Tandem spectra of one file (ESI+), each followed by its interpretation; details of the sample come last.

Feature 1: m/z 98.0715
* 54.034 -> 219 C3H4N+ (loss of CH4N2)
* 55.055 -> 28
* 56.050 -> 305 C3H6N+ (loss of CH2N2)
* 57.045 -> 396 C2H5N2+ (loss of C2H3N)
* 58.029 -> 118
* 58.053 -> 102
* 58.066 -> 38 C3H8N+ (loss of CN2)
* 70.065 -> 47
* 71.061 -> 54 C3H7N2+ (loss of HCN)
* 72.045 -> 195
* 72.069 -> 102
* 81.045 -> 832 C4H5N2+ (loss of NH3)
* 82.048 -> 33
* 82.065 -> 68
* 98.071 -> 1000 C4H8N3+ (precursor)
ID: The ion is C4H8N3+. Estimated probability 1.00. Eluted at 5.8 min.

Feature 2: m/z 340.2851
* 55.055 -> 46 C4H7+
* 56.050 -> 31
* 58.029 -> 170 C2H4NO+
* 58.066 -> 50 C3H8N+
* 67.055 -> 122 C5H7+
* 69.070 -> 117 C5H9+
* 70.066 -> 566 C4H8N+
* 81.070 -> 273 C6H9+
* 82.065 -> 64 C5H8N+
* 83.086 -> 53 C6H11+
* 84.045 -> 211 C4H6NO+
* 84.081 -> 35
* 86.097 -> 37
* 93.070 -> 38
* 95.086 -> 279 C7H11+
* 107.086 -> 31
* 109.102 -> 114 C8H13+
* 121.102 -> 40
* 123.117 -> 37
* 135.117 -> 39
* 140.144 -> 287 C9H18N+
* 141.147 -> 35
* 152.144 -> 46 C10H18N+ (loss of C10H20O3)
* 162.128 -> 61 C11H16N+ (loss of C9H22O3)
* 168.175 -> 1000 C11H22N+ (loss of C9H16O3)
* 169.178 -> 133
* 180.139 -> 188 C11H18NO+ (loss of C9H20O2)
* 198.150 -> 964 C11H20NO2+ (loss of C9H18O)
* 199.153 -> 120
* 208.170 -> 107 C13H22NO+ (loss of C7H16O2)
* 226.181 -> 308 C13H24NO2+ (loss of C7H14O)
* 227.184 -> 36
* 322.275 -> 61 C20H36NO2+ (loss of H2O)
* 340.285 -> 503 C20H38NO3+ (precursor)
ID: The ion is C20H38NO3+. Estimated probability 0.99. Eluted at 5.8 min.

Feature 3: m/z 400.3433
* 57.070 -> 38
* 60.081 -> 106 C3H10N+
* 67.055 -> 34
* 69.070 -> 86 C5H9+
* 81.070 -> 103 C6H9+
* 83.049 -> 42 C5H7O+
* 83.086 -> 46 C6H11+
* 85.029 -> 1000 C4H5O2+
* 86.032 -> 44
* 93.070 -> 30
* 95.086 -> 127 C7H11+
* 97.065 -> 573 C6H9O+
* 107.086 -> 34
* 109.065 -> 575 C7H9O+
* 109.102 -> 85 C8H13+
* 111.117 -> 33
* 119.086 -> 38
* 121.102 -> 53 C9H13+
* 123.081 -> 55 C8H11O+
* 123.117 -> 43 C9H15+
* 133.102 -> 33
* 135.117 -> 36
* 145.102 -> 31
* 147.117 -> 33
* 149.133 -> 30
* 161.133 -> 32
* 299.237 -> 59
* 341.268 -> 36
* 365.322 -> 32
* 383.331 -> 128
* 384.331 -> 56
* 400.343 -> 330 C23H46NO4+ (precursor)
ID: CAR 16:0, C23H45NO4, [M+H]+; acylcarnitine by its class-specific fragments. Eluted at 5.7 min.

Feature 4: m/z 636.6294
* 81.070 -> 37
* 82.065 -> 58 C5H8N+
* 95.086 -> 37
* 236.238 -> 60 C16H30N+
* 250.253 -> 258 C17H32N+
* 251.257 -> 51
* 252.269 -> 110 C17H34N+
* 264.269 -> 1000 C18H34N+
* 265.272 -> 177
* 282.279 -> 108 C18H36NO+
ID: Head-group and chain ions give ceramide: Cer 18:1;O2/23:0, C41H81NO3, [M+H]+. Eluted at 5.7 min.

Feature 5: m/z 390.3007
* 57.070 -> 100 C4H9+
* 58.029 -> 215 C2H4NO+
* 67.055 -> 172 C5H7+
* 69.070 -> 124 C5H9+
* 70.065 -> 195 C4H8N+
* 79.054 -> 161 C6H7+
* 81.070 -> 331 C6H9+
* 82.065 -> 87 C5H8N+
* 84.081 -> 628 C5H10N+
* 91.054 -> 149 C7H7+
* 93.070 -> 240 C7H9+
* 95.086 -> 328 C7H11+
* 105.070 -> 174 C8H9+
* 107.086 -> 157 C8H11+
* 108.081 -> 170 C7H10N+
* 109.101 -> 124 C8H13+
* 110.060 -> 153 C6H8NO+
* 119.086 -> 128 C9H11+
* 121.102 -> 131 C9H13+
* 122.097 -> 151 C8H12N+
* 128.071 -> 124 C6H10NO2+
* 131.086 -> 105 C10H11+
* 133.102 -> 95 C10H13+
* 135.117 -> 94 C10H15+
* 145.102 -> 117 C11H13+
* 150.092 -> 159 C9H12NO+
* 159.117 -> 88 C12H15+
* 165.091 -> 367 C10H13O2+
* 166.095 -> 88
* 168.102 -> 163 C9H14NO2+
* 194.191 -> 159 C13H24N+ (loss of C11H16O3)
* 222.149 -> 94 C13H20NO2+ (loss of C11H20O)
* 248.238 -> 150 C17H30N+ (loss of C7H10O3)
* 332.259 -> 267 C21H34NO2+ (loss of C3H6O)
* 372.290 -> 112 C24H38NO2+ (loss of H2O)
* 390.301 -> 1000 C24H40NO3+ (precursor)
ID: The ion is C24H40NO3+. Estimated probability 0.95. Eluted at 5.8 min.

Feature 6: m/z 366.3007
* 55.055 -> 82 C4H7+
* 58.029 -> 219 C2H4NO+
* 67.055 -> 352 C5H7+
* 69.070 -> 192 C5H9+
* 70.066 -> 592 C4H8N+
* 79.055 -> 141 C6H7+
* 81.070 -> 517 C6H9+
* 82.065 -> 132 C5H8N+
* 83.086 -> 135 C6H11+
* 84.045 -> 174 C4H6NO+
* 93.070 -> 242 C7H9+
* 95.086 -> 461 C7H11+
* 96.081 -> 152 C6H10N+
* 105.070 -> 82 C8H9+
* 107.086 -> 194 C8H11+
* 109.102 -> 335 C8H13+
* 110.097 -> 91 C7H12N+
* 119.086 -> 109 C9H11+
* 121.102 -> 219 C9H13+
* 126.128 -> 586 C8H16N+
* 133.102 -> 85 C10H13+
* 135.117 -> 112 C10H15+
* 142.087 -> 81 C7H12NO2+
* 145.102 -> 93 C11H13+
* 166.159 -> 107 C11H20N+
* 168.175 -> 204 C11H22N+ (loss of C11H18O3)
* 180.139 -> 182 C11H18NO+ (loss of C11H22O2)
* 184.134 -> 135 C10H18NO2+ (loss of C12H22O)
* 194.191 -> 349 C13H24N+ (loss of C9H16O3)
* 198.150 -> 595 C11H20NO2+ (loss of C11H20O)
* 224.165 -> 102 C13H22NO2+ (loss of C9H18O)
* 248.201 -> 163 C16H26NO+ (loss of C6H14O2)
* 266.212 -> 530 C16H28NO2+ (loss of C6H12O)
* 331.264 -> 90 C22H35O2+ (loss of H2O + NH3)
* 348.290 -> 271 C22H38NO2+ (loss of H2O)
* 366.301 -> 1000 C22H40NO3+ (precursor)
ID: The ion is C22H40NO3+. Estimated probability 0.99. Eluted at 5.8 min.

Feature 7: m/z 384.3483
* 55.055 -> 74 C4H7+
* 57.070 -> 178 C4H9+
* 67.055 -> 78 C5H7+
* 69.070 -> 275 C5H9+
* 71.086 -> 136 C5H11+
* 72.081 -> 81 C4H10N+
* 81.070 -> 194 C6H9+
* 83.086 -> 251 C6H11+
* 85.101 -> 83 C6H13+
* 86.097 -> 1000 C5H12N+
* 87.100 -> 51
* 92.053 -> 107
* 93.070 -> 71 C7H9+
* 95.086 -> 209 C7H11+
* 97.065 -> 68 C6H9O+
* 97.101 -> 252 C7H13+
* 100.076 -> 94 C5H10NO+
* 107.086 -> 81 C8H11+
* 109.102 -> 139 C8H13+
* 111.081 -> 64 C7H11O+
* 111.117 -> 121 C8H15+
* 114.092 -> 88 C6H12NO+
* 118.086 -> 49 C5H12NO2+
* 121.102 -> 99 C9H13+
* 123.117 -> 66 C9H15+
* 128.107 -> 57 C7H14NO+
* 132.102 -> 604 C6H14NO2+
* 135.117 -> 131 C10H15+
* 139.112 -> 47 C9H15O+
* 149.133 -> 83 C11H17+
* 163.148 -> 54 C12H19+
* 303.305 -> 129 C22H39+ (loss of CH7NO3)
* 321.315 -> 178 C22H41O+ (loss of CH5NO2)
* 322.319 -> 49
* 338.342 -> 603 C22H44NO+ (loss of CH2O2)
* 339.345 -> 168
ID: Likely formula C23H45NO3 ([M+H]+, ion C23H46NO3+). Likely class: Carboxylic acids and derivatives. Estimated probability 0.94. Eluted at 5.8 min.
Chance of each structure for C23H45NO3 [M+H]+: 2-(heptadecanoylamino)-4-methylpentanoic acid, CCCCCCCCCCCCCCCCC(=O)NC(CC(C)C)C(=O)O (in silico): 6%; N-Stearoyl valine, CCCCCCCCCCCCCCCCCC(=O)NC(C(=O)O)C(C)C: 5%; 23-amino-23-oxotricosanoic acid, NC(=O)CCCCCCCCCCCCCCCCCCCCCC(=O)O: 3%; something else: 86%

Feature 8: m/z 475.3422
* 55.055 -> 156 C4H7+
* 57.070 -> 190 C4H9+
* 67.055 -> 151 C5H7+
* 69.070 -> 576 C5H9+
* 71.086 -> 140
* 81.070 -> 659 C6H9+
* 83.086 -> 438 C6H11+
* 93.070 -> 278 C7H9+
* 95.086 -> 869 C7H11+
* 97.101 -> 345 C7H13+
* 107.086 -> 376 C8H11+
* 109.101 -> 617 C8H13+
* 111.117 -> 150
* 119.086 -> 151 C9H11+
* 121.102 -> 383 C9H13+
* 123.117 -> 421 C9H15+
* 133.102 -> 179 C10H13+
* 135.117 -> 322 C10H15+
* 137.133 -> 166 C10H17+
* 139.076 -> 322 C8H11O2+
* 145.102 -> 126 C11H13+
* 147.117 -> 172 C11H15+
* 149.133 -> 259 C11H17+
* 151.076 -> 229 C9H11O2+
* 159.117 -> 136 C12H15+
* 161.132 -> 142 C12H17+
* 165.091 -> 1000 C10H13O2+
* 167.071 -> 178 C9H11O3+
* 175.149 -> 125 C13H19+
* 177.092 -> 141 C11H13O2+
* 203.107 -> 328 C13H15O2+
* 205.123 -> 156 C13H17O2+
* 401.224 -> 201
* 402.228 -> 189
* 435.324 -> 148
* 457.332 -> 127 C29H45O4+ (loss of H2O)
ID: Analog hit: Ergosterol peroxide | CC(C)C(C)C=CC(C)C1CCC2C1(C)CCC1C23C=CC2(CC(O)CCC12C)OO3 | [M+H]+ | delta +46.0055 | +CH2O2. Ion C29H47O5+, neutral C29H46O5. The link is tentative. Eluted at 5.8 min.

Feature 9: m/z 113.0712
* 54.034 -> 151 C3H4N+ (loss of C2H5NO)
* 55.055 -> 58 C4H7+ (loss of CH2N2O)
* 56.050 -> 36
* 58.066 -> 38
* 59.061 -> 44 C2H7N2+ (loss of C3H2O)
* 68.050 -> 78 C4H6N+ (loss of CH3NO)
* 69.045 -> 35
* 70.066 -> 175 C4H8N+ (loss of HNCO)
* 71.061 -> 109 C3H7N2+ (loss of C2H2O)
* 72.045 -> 80 C3H6NO+ (loss of C2H3N)
* 72.081 -> 117
* 83.061 -> 1000 C4H7N2+ (loss of CH2O)
* 83.086 -> 47
* 84.064 -> 37
* 86.060 -> 31
* 86.072 -> 83
* 95.061 -> 69 C5H7N2+ (loss of H2O)
* 96.045 -> 136 C5H6NO+ (loss of NH3)
* 96.081 -> 133
* 97.076 -> 75
* 113.071 -> 215 C5H9N2O+ (precursor)
ID: Likely formula C5H8N2O ([M+H]+, ion C5H9N2O+). Estimated probability 0.76. Eluted at 5.9 min.

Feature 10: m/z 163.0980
* 54.034 -> 33
* 81.045 -> 244 C4H5N2+ (loss of C4H6N2)
* 82.053 -> 151
* 83.061 -> 41 C4H7N2+ (loss of C4H4N2)
* 122.072 -> 109 C6H8N3+ (loss of C2H3N)
* 123.080 -> 236 C6H9N3+•
* 124.087 -> 1000 C6H10N3+ (loss of C2HN)
* 163.098 -> 161 C8H11N4+ (precursor)
ID: The ion is C8H11N4+. Estimated probability 0.94. Eluted at 5.9 min.

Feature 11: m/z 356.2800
* 55.055 -> 108 C4H7+
* 57.071 -> 92 C4H9+
* 67.055 -> 172 C5H7+
* 69.071 -> 224 C5H9+
* 70.066 -> 68 C4H8N+
* 72.082 -> 164 C4H10N+
* 74.024 -> 521 C2H4NO2+
* 81.071 -> 300 C6H9+
* 83.086 -> 181 C6H11+
* 93.070 -> 127 C7H9+
* 95.086 -> 344 C7H11+
* 97.101 -> 136 C7H13+
* 105.070 -> 67 C8H9+
* 107.086 -> 109 C8H11+
* 109.102 -> 172 C8H13+
* 118.087 -> 128 C5H12NO2+
* 119.086 -> 84 C9H11+
* 121.102 -> 110 C9H13+
* 123.117 -> 73 C9H15+
* 133.102 -> 90 C10H13+
* 135.117 -> 86 C10H15+
* 147.117 -> 75 C11H15+
* 149.133 -> 78 C11H17+
* 156.175 -> 72 C10H22N+
* 178.123 -> 100 C11H16NO+ (loss of C9H22O3)
* 262.253 -> 169 C18H32N+ (loss of C2H6O4)
* 290.248 -> 195 C19H32NO+ (loss of CH6O3)
* 292.264 -> 351 C19H34NO+ (loss of CH2O2 + H2O)
* 293.267 -> 76
* 303.232 -> 78 C20H31O2+ (loss of 2 H2O + NH3)
* 310.275 -> 680 C19H36NO2+ (loss of CH2O2)
* 311.278 -> 135
* 320.259 -> 195 C20H34NO2+ (loss of 2 H2O)
* 338.269 -> 1000 C20H36NO3+ (loss of H2O)
* 339.273 -> 221
* 356.280 -> 66 C20H38NO4+ (precursor)
ID: Likely formula C20H37NO4 ([M+H]+, ion C20H38NO4+). Estimated probability 0.96. Eluted at 5.8 min.

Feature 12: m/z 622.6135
* 56.050 -> 36
* 57.070 -> 42 C4H9+
* 60.045 -> 63 C2H6NO+
* 67.055 -> 52 C5H7+
* 69.070 -> 34
* 81.070 -> 68 C6H9+
* 82.065 -> 88 C5H8N+
* 83.086 -> 38
* 95.086 -> 70 C7H11+
* 97.101 -> 33
* 109.102 -> 41 C8H13+
* 224.238 -> 51 C15H30N+
* 236.238 -> 531 C16H30N+
* 237.241 -> 92
* 250.253 -> 158 C17H32N+
* 252.269 -> 98 C17H34N+
* 254.248 -> 58 C16H32NO+
* 256.264 -> 37
* 264.269 -> 1000 C18H34N+
* 265.272 -> 199
* 282.280 -> 95 C18H36NO+
* 284.295 -> 42 C18H38NO+
* 340.358 -> 43 C22H46NO+
* 604.603 -> 38
* 606.619 -> 68
ID: Lipid: Cer 40:1;O2 (C40H79NO3, [M+H]+). Sum composition; the individual chains are not resolved. Eluted at 5.7 min.

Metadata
Species: Mus musculus
Instrument: Q-Exactive
Study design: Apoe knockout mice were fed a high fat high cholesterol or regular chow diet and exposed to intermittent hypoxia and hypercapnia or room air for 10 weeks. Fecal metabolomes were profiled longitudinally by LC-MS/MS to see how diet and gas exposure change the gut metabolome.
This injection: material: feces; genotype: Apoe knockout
Study: ApoEKO IHC mousegut
